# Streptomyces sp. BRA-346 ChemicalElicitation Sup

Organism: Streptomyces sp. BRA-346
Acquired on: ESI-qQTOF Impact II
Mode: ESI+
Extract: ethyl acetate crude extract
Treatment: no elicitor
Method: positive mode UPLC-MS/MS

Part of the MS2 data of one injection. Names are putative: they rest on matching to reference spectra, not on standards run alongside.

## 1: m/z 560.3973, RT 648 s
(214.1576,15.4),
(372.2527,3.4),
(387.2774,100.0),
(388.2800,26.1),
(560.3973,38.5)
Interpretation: No confident match or formula.

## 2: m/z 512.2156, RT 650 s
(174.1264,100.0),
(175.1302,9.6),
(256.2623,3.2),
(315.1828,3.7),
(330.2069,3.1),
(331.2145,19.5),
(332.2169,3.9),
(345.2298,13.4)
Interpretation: No annotation.

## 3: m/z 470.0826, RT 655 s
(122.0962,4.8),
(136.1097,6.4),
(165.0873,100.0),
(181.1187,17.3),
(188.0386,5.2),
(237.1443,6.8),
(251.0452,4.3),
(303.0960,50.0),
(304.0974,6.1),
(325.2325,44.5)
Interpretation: No confident match or formula.

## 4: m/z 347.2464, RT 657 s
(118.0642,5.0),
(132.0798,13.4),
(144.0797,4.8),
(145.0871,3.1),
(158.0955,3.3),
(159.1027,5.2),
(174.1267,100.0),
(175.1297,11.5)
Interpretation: Possibly a dimer, [2M+H]+, monomer C12H15N (ion C24H31N2+).
Annotated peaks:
- 118.0642 C8H8N+
- 132.0798 C9H10N+
- 144.0797 C10H10N+
- 174.1267 C12H16N+

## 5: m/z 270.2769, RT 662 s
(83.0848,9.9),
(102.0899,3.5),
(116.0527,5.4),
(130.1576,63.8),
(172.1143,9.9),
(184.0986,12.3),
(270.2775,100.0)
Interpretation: Likely formula C17H35NO ([M+H]+, ion C17H36NO+). (p = 0.97).
Annotated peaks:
- 83.0848 C6H11+
- 102.0899 C5H12NO+
- 130.1576 C8H20N+
- 270.2775 precursor
Candidates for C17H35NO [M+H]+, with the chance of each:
- N-octylnonanamide, CCCCCCCCNC(=O)CCCCCCCC (0.10)
- 7-methyl-N-octyloctanamide, CCCCCCCCNC(=O)CCCCCC(C)C (0.03)
- not listed (0.87)

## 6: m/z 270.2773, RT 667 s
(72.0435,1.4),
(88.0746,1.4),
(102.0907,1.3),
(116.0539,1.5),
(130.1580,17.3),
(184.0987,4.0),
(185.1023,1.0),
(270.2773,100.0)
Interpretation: Likely formula C17H35NO ([M+H]+, ion C17H36NO+). (p = 0.94).
Annotated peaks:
- 72.0435 C3H6NO+
- 88.0746 C4H10NO+
- 102.0907 C5H12NO+
- 130.1580 C8H20N+
- 270.2773 precursor
Candidates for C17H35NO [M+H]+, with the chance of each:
- N-octylnonanamide, CCCCCCCCNC(=O)CCCCCCCC (0.09)
- 7-methyl-N-octyloctanamide, CCCCCCCCNC(=O)CCCCCC(C)C (0.03)
- not listed (0.88)

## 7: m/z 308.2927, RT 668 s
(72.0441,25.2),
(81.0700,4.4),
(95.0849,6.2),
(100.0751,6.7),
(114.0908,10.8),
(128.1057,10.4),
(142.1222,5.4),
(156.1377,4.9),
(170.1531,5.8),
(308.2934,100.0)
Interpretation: Ion formula C20H38NO+; adduct and structure open. (p = 1.00).
Annotated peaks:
- 72.0441 C3H6NO+
- 81.0700 C6H9+
- 95.0849 C7H11+
- 100.0751 C5H10NO+
- 114.0908 C6H12NO+
- 128.1057 C7H14NO+
- 142.1222 C8H16NO+
- 156.1377 C9H18NO+
- 170.1531 C10H20NO+
- 308.2934 precursor

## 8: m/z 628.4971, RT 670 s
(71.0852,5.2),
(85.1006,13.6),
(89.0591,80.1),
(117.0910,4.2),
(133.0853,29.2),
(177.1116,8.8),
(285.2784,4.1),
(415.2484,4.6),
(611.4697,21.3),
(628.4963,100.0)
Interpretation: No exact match. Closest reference: Polidocanol, CCCCCCCCCCCCOCCOCCOCCOCCOCCOCCOCCOCCOCCO ([M+NH4]+ 600.4681), shifted by +28.0313 (+C2H4). That gives C32H66O10 ([M+NH4]+). Suggests C2H4 more (chain two carbons longer, or two methyls). The formula is firmer than the structure.
Annotated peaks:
- 71.0852 C5H11+
- 85.1006 C6H13+
- 89.0591 C4H9O2+
- 117.0910 C6H13O2+
- 133.0853 C6H13O3+
- 177.1116 C8H17O4+
- 285.2784 C18H37O2+
- 611.4697 C32H67O10+ (NH3 lost)
- 628.4963 precursor

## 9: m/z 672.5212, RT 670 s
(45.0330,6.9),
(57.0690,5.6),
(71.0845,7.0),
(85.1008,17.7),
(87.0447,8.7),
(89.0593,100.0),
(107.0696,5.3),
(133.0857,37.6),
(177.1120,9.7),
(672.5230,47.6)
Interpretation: Likely formula C34H70O11 ([M+NH4]+, ion C34H74NO11+). (p = 0.95).
Annotated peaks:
- 45.0330 C2H5O+
- 57.0690 C4H9+
- 71.0845 C5H11+
- 85.1008 C6H13+
- 89.0593 C4H9O2+
- 107.0696 C4H11O3+
- 133.0857 C6H13O3+
- 177.1120 C8H17O4+
- 672.5230 precursor
Candidates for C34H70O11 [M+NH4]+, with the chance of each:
- CCCCCCCCCCCCCCOCCOCCOCCOCCOCCOCCOCCOCCOCCOCCO (0.50)
- not listed (0.50)

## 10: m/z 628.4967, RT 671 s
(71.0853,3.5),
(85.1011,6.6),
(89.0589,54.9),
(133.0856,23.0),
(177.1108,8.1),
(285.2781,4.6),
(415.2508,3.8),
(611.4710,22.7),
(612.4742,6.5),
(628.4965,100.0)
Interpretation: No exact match. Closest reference: Polidocanol, CCCCCCCCCCCCOCCOCCOCCOCCOCCOCCOCCOCCOCCO ([M+NH4]+ 600.4681), shifted by +28.0313 (+C2H4). Ion C32H70NO10+, neutral C32H66O10. Likely change: C2H4 more (chain two carbons longer, or two methyls). The formula is firmer than the structure.
Annotated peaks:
- 71.0853 C5H11+
- 85.1011 C6H13+
- 89.0589 C4H9O2+
- 133.0856 C6H13O3+
- 177.1108 C8H17O4+
- 285.2781 C18H37O2+
- 415.2508 C18H39O10+
- 611.4710 C32H67O10+ (NH3 lost)
- 628.4965 precursor

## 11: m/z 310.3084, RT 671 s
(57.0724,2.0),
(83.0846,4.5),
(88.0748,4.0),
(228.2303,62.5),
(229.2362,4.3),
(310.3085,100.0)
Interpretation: Likely formula C20H39NO ([M+H]+, ion C20H40NO+). (p = 0.99).
Annotated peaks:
- 83.0846 C6H11+
- 88.0748 C4H10NO+
- 228.2303 C14H30NO+ (C6H10 lost)
- 310.3085 precursor
Candidates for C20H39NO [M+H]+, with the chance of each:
- N-cyclohexyltetradecanamide, CCCCCCCCCCCCCC(=O)NC1CCCCC1 (0.41)
- not listed (0.59)

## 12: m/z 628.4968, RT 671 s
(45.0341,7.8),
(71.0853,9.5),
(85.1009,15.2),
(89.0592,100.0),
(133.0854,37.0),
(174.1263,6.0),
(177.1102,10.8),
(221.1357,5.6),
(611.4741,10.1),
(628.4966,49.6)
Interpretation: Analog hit: Polidocanol | CCCCCCCCCCCCOCCOCCOCCOCCOCCOCCOCCOCCOCCO | [M+NH4]+ | delta +28.0313 | +C2H4. Ion C32H70NO10+, neutral C32H66O10. Suggests C2H4 more (chain two carbons longer, or two methyls). The formula is firmer than the structure.
Annotated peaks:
- 45.0341 C2H5O+
- 71.0853 C5H11+
- 85.1009 C6H13+
- 89.0592 C4H9O2+
- 133.0854 C6H13O3+
- 628.4966 precursor

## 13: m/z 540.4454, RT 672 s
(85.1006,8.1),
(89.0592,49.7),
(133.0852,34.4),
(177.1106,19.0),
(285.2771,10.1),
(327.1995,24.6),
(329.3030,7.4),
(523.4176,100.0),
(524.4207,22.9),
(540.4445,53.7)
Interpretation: Likely formula C28H58O8 ([M+NH4]+, ion C28H62NO8+). Class: Organooxygen compounds. (p = 0.95).
Annotated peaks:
- 85.1006 C6H13+
- 285.2771 C18H37O2+
- 327.1995 C14H31O8+
- 523.4176 C28H59O8+ (NH3 lost)
- 540.4445 precursor
Candidates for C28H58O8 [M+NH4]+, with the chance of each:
- CCCCCCCCCCCCCCOCCOCCOCCOCCOCCOCCOCCO (0.52)
- not listed (0.48)

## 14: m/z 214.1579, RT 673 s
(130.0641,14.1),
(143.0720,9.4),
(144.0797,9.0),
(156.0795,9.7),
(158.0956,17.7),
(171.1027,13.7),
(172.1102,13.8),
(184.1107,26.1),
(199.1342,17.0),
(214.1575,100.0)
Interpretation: Ion formula C15H20N+; adduct and structure open. (p = 1.00).
Annotated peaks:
- 130.0641 C9H8N+ (C6H12 lost)
- 143.0720 C10H9N+•
- 144.0797 C10H10N+ (C5H10 lost)
- 156.0795 C11H10N+ (C4H10 lost)
- 158.0956 C11H12N+ (C4H8 lost)
- 171.1027 C12H13N+•
- 184.1107 C13H14N+ (C2H6 lost)
- 199.1342 C14H17N+•
- 214.1575 precursor

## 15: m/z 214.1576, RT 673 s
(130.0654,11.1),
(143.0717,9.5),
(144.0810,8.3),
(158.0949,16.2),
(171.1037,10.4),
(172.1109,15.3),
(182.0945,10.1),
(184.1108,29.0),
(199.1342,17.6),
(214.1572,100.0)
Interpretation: Ion formula C15H20N+; adduct and structure open. (p = 1.00).
Annotated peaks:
- 130.0654 C9H8N+ (C6H12 lost)
- 143.0717 C10H9N+•
- 144.0810 C10H10N+ (C5H10 lost)
- 158.0949 C11H12N+ (C4H8 lost)
- 171.1037 C12H13N+•
- 172.1109 C12H14N+ (C3H6 lost)
- 184.1108 C13H14N+ (C2H6 lost)
- 199.1342 C14H17N+•
- 214.1572 precursor

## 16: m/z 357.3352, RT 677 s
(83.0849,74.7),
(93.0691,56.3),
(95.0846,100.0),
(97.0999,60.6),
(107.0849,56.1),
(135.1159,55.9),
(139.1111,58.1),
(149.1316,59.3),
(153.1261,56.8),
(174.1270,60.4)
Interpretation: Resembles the [M+H]+ spectrum of 16-hydroxypalmitic acid (O=C(O)CCCCCCCCCCCCCCCO, m/z 273.2424); the precursor differs by +C6H12. Formula C22H44O3, [M+H]+. Most simply C6H12 more (longer chain), position undetermined. The formula is firmer than the structure.
Annotated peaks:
- 83.0849 C6H11+
- 93.0691 C7H9+
- 95.0846 C7H11+
- 97.0999 C7H13+
- 107.0849 C8H11+
- 135.1159 C10H15+
- 139.1111 C9H15O+
- 149.1316 C11H17+
- 153.1261 C10H17O+

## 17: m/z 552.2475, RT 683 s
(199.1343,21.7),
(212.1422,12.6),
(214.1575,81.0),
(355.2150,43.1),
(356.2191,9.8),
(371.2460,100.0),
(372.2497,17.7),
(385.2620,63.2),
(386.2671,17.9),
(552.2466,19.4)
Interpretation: No confident match or formula.

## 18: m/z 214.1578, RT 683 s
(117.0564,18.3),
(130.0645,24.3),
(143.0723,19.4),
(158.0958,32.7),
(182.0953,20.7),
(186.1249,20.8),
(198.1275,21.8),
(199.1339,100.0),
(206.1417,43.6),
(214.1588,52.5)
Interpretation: Ion formula C15H20N+; adduct and structure open. (p = 0.99).
Annotated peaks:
- 117.0564 C8H7N+•
- 130.0645 C9H8N+ (C6H12 lost)
- 143.0723 C10H9N+•
- 158.0958 C11H12N+ (C4H8 lost)
- 198.1275 C14H16N+ (CH4 lost)
- 199.1339 C14H17N+•
- 214.1588 precursor

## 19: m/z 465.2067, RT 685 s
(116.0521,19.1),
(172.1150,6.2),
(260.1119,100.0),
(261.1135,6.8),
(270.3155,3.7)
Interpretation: No confident match or formula.

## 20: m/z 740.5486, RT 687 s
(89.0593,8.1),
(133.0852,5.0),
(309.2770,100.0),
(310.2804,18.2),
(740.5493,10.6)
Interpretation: Likely formula C38H74O12 ([M+NH4]+, ion C38H78NO12+). (p = 0.99).
Annotated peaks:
- 89.0593 C4H9O2+
- 133.0852 C6H13O3+
- 309.2770 C20H37O2+
- 740.5493 precursor
Candidates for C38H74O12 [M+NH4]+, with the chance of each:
- CCCCCCCCC=CCCCCCCCC(=O)OCCOCCOCCOCCOCCOCCOCCOCCOCCOCCO (in silico) (0.22)
- not listed (0.78)

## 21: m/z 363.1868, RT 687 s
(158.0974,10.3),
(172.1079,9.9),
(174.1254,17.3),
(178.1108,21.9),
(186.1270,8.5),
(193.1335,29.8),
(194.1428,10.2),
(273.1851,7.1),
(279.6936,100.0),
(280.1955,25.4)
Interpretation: Unassigned.

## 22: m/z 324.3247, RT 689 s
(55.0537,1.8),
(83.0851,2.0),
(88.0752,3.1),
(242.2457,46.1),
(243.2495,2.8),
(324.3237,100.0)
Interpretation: Likely formula C21H41NO ([M+H]+, ion C21H42NO+). (p = 0.98).
Annotated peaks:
- 83.0851 C6H11+
- 88.0752 C4H10NO+
- 242.2457 C15H32NO+ (C6H10 lost)
- 324.3237 precursor
Candidates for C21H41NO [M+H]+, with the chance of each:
- CCCCCCCCCCCCCCC(=O)NC1CCCCC1 (in silico) (0.23)
- not listed (0.77)

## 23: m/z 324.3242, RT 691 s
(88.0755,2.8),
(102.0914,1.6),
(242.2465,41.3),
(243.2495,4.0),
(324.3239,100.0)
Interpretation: Likely formula C21H41NO ([M+H]+, ion C21H42NO+). (p = 0.99).
Annotated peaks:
- 88.0755 C4H10NO+
- 242.2465 C15H32NO+ (C6H10 lost)
- 324.3239 precursor
Candidates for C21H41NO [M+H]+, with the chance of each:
- CCCCCCCCCCCCCCC(=O)NC1CCCCC1 (in silico) (0.23)
- not listed (0.77)

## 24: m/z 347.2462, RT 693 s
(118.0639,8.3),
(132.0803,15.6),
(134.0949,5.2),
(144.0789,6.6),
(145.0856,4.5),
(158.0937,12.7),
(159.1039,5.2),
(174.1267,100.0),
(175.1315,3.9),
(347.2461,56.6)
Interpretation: Ion formula C24H31N2+; adduct and structure open. May be an in-source fragment. (p = 0.96).
Annotated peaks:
- 118.0639 C8H8N+
- 132.0803 C9H10N+
- 134.0949 C9H12N+
- 174.1267 C12H16N+
- 347.2461 precursor

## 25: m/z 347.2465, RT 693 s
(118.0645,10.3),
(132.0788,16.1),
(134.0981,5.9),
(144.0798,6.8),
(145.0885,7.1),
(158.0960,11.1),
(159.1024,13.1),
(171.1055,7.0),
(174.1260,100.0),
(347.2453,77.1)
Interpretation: Ion formula C24H31N2+; adduct and structure open. May be an in-source fragment. (p = 0.96).
Annotated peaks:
- 118.0645 C8H8N+
- 144.0798 C10H10N+
- 158.0960 C11H12N+
- 174.1260 C12H16N+
- 347.2453 precursor

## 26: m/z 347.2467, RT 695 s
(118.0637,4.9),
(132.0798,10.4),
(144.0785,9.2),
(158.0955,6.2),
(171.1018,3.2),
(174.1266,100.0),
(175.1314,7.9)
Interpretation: Ion formula C24H31N2+; adduct and structure open. May be an in-source fragment. (p = 0.96).
Annotated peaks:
- 118.0637 C8H8N+
- 132.0798 C9H10N+
- 158.0955 C11H12N+
- 174.1266 C12H16N+

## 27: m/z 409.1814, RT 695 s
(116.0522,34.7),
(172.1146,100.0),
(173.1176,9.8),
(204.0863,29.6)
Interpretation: No confident match or formula.

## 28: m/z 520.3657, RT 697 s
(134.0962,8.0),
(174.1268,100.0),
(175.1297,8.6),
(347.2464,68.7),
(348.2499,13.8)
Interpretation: Ion formula C36H46N3+; adduct and structure open. (p = 0.98).
Annotated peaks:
- 134.0962 C9H12N+
- 174.1268 C12H16N+
- 347.2464 C24H31N2+

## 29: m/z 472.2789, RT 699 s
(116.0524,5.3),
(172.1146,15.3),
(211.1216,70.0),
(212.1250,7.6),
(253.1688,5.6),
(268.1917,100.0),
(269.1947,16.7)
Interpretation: Unassigned.

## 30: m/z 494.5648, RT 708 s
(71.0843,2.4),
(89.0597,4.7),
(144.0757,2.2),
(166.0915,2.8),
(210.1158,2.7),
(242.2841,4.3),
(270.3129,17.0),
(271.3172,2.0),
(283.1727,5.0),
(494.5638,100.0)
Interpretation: Ion formula C34H72N+; adduct and structure open. Class: Organonitrogen compounds. (p = 0.99).
Annotated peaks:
- 71.0843 C5H11+
- 242.2841 C16H36N+
- 270.3129 C18H40N+
- 494.5638 precursor

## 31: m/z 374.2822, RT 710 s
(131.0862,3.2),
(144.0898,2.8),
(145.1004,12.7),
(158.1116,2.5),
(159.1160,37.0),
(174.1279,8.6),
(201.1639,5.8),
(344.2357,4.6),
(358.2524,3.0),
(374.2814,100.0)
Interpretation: Ion formula C27H36N+; adduct and structure open. (p = 0.99).
Annotated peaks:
- 145.1004 C11H13+
- 159.1160 C12H15+
- 174.1279 C12H16N+
- 201.1639 C15H21+
- 344.2357 C25H30N+ (C2H6 lost)
- 358.2524 C26H32N+ (CH4 lost)
- 374.2814 precursor

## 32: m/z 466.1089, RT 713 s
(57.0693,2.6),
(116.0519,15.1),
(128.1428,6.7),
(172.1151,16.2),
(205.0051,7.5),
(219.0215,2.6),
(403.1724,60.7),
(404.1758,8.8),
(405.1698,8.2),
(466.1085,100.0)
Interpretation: No confident match or formula.

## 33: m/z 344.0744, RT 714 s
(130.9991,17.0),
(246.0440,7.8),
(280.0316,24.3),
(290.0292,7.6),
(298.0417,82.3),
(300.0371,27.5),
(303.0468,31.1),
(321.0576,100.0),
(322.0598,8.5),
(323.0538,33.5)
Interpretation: No confident match or formula.

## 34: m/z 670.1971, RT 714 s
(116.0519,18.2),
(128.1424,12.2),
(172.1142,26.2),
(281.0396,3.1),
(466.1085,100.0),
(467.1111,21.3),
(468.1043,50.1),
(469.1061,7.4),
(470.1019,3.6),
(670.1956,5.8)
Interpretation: No confident match or formula.

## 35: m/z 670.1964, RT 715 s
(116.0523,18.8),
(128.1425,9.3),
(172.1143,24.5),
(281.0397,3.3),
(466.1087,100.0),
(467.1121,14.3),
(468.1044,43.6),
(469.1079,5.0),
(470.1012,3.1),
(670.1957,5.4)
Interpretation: Not annotated.

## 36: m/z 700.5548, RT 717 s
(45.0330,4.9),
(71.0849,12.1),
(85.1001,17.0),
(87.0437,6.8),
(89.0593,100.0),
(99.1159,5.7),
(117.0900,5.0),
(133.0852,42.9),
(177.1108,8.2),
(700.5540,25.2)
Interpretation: Likely formula C36H74O11 ([M+NH4]+, ion C36H78NO11+). Class: Organooxygen compounds. (p = 0.95).
Annotated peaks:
- 45.0330 C2H5O+
- 71.0849 C5H11+
- 85.1001 C6H13+
- 87.0437 C4H7O2+
- 89.0593 C4H9O2+
- 99.1159 C7H15+
- 117.0900 C6H13O2+
- 133.0852 C6H13O3+
- 177.1108 C8H17O4+
- 700.5540 precursor
Candidates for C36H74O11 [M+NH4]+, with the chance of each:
- CCCCCCCCCCCCCCCCOCCOCCOCCOCCOCCOCCOCCOCCOCCOCCO (0.50)
- not listed (0.50)

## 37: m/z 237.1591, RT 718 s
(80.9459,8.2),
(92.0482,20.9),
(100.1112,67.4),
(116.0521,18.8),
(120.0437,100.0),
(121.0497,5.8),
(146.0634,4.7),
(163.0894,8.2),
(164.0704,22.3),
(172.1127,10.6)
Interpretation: Neutral formula C13H20N2O2 ([M+H]+); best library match Procaine, SMILES CCN(CC)CCOC(=O)c1ccc(N)cc1.
Annotated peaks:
- 92.0482 C6H6N+
- 100.1112 C6H14N+
- 120.0437 C7H6NO+
- 164.0704 C9H10NO2+ (C4H11N lost)

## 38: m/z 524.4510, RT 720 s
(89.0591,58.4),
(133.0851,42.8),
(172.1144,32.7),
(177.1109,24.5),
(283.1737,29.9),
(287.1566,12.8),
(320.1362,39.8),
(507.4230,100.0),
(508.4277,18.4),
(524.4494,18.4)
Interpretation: Likely formula C28H58O7 ([M+NH4]+, ion C28H62NO7+). Class: Organooxygen compounds. (p = 0.99).
Annotated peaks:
- 283.1737 C12H27O7+
- 507.4230 C28H59O7+ (NH3 lost)
- 524.4494 precursor
Candidates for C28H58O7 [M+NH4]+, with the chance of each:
- CCCCCCCCCCCCCCCCOCCOCCOCCOCCOCCOCCO (0.47)
- not listed (0.53)
